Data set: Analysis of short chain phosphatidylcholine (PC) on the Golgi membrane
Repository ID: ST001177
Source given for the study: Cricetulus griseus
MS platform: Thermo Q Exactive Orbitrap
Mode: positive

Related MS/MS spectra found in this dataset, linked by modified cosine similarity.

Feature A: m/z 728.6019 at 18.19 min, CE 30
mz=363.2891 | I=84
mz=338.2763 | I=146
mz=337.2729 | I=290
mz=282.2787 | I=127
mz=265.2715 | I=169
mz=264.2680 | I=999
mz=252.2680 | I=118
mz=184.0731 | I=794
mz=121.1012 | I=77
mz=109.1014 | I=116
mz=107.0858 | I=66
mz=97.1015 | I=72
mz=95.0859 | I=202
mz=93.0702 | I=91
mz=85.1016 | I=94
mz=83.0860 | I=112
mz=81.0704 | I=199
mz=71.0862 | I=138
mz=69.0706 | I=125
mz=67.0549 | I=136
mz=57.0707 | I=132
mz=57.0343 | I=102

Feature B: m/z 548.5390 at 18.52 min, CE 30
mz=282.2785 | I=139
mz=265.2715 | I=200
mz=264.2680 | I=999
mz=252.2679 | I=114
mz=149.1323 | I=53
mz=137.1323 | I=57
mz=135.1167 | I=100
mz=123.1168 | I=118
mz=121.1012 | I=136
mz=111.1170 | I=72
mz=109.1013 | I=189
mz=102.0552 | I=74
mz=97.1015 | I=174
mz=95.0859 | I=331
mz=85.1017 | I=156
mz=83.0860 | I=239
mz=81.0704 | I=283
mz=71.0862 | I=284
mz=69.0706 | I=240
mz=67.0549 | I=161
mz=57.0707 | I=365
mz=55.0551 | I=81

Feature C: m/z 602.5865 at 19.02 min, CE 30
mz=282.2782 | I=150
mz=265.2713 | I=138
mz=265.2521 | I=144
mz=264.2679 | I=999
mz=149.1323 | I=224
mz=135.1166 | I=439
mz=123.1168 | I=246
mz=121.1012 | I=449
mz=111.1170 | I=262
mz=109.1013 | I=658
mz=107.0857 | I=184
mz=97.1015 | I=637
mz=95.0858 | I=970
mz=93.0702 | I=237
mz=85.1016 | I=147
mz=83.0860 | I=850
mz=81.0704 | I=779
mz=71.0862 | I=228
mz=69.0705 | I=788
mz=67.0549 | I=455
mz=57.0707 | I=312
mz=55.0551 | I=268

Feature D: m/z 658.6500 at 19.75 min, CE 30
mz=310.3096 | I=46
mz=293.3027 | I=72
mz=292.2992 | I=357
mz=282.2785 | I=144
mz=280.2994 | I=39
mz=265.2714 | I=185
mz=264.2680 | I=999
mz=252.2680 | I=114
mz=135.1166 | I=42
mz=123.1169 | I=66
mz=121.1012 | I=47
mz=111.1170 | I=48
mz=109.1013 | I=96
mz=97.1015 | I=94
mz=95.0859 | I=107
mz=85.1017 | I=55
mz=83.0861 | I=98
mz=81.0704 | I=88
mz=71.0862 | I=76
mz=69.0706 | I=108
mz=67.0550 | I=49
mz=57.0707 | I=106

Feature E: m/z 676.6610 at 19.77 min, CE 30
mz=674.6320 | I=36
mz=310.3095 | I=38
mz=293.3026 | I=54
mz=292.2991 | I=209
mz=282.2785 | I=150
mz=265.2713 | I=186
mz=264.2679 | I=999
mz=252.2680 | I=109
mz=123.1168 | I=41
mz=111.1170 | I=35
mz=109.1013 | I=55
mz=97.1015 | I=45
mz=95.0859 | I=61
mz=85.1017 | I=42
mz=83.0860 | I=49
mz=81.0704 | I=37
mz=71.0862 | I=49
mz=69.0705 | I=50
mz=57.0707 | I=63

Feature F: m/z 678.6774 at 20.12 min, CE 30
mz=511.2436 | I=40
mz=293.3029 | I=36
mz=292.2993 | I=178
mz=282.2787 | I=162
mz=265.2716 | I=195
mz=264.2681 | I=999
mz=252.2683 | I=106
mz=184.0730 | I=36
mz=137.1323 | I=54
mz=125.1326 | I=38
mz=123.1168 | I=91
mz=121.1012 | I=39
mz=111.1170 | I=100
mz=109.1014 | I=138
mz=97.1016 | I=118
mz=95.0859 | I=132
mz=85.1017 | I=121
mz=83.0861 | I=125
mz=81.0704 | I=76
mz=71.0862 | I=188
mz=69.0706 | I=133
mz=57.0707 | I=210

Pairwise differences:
B to C: +54.0475, +C4H6
B to F: +130.1384, +C8H18O
B to A: +180.0629, +C6H12O6
D to F: +20.0274, +H4O
E to F: +2.0164, +H2

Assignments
C: Level 3: Cer 18:1;O2/22:1 | C40H77NO3 | [M+H-H2O]+. Double-bond positions are not determined.
B: Fragment formulas: 95.0859 C7H11+, 57.0707 C4H9+. Head-group and chain ions give ceramide: Cer 18:1;O2/18:0, C36H71NO3, [M+H-H2O]+. Double-bond positions are not determined.
F: [M+H]+ of Cer 18:1;O2/26:0, C44H87NO3 (rule-based lipid annotation). Double-bond positions are not determined.
A: Head-group and chain ions give hexosylceramide: HexCer 18:1;O2/18:0, C42H81NO8, [M+H]+. Double-bond positions are not determined.
D: Fragments are those of a ceramide. Mass fits Cer 44:2;O2, C44H85NO3, as [M+H-H2O]+.
E: ceramide; Cer 18:1;O2/26:1; C44H85NO3; [M+H]+. Double-bond positions are not determined.
